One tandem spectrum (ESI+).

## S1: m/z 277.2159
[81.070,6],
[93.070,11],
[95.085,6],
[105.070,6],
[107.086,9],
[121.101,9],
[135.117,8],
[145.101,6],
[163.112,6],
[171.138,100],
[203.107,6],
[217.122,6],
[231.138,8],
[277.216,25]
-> Ion formula C18H29O2+; adduct and structure open. It comes off at 542 s.
Assigned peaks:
- 277.216 = C18H29O2+ (precursor)
- 171.138 = C10H19O2+ (loss of C8H10)
- 163.112 = C11H15O+ (loss of C7H14O)
- 145.101 = C11H13+ (loss of C7H16O2)
- 135.117 = C10H15+ (loss of C8H14O2)
- 121.101 = C9H13+ (loss of C9H16O2)
- 107.086 = C8H11+ (loss of C10H18O2)
- 105.070 = C8H9+ (loss of C10H20O2)
- 95.085 = C7H11+ (loss of C11H18O2)
- 93.070 = C7H9+ (loss of C11H20O2)
- 81.070 = C6H9+ (loss of C12H20O2)

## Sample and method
Source given for the study: environmental samples
Acquired on: Q Exactive
Study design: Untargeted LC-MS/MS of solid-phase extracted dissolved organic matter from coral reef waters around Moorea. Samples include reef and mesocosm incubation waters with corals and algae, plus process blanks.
Extract: solid-phase extraction (PPL)
Material: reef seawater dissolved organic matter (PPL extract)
Setting: coral reef, Moorea
Dataset: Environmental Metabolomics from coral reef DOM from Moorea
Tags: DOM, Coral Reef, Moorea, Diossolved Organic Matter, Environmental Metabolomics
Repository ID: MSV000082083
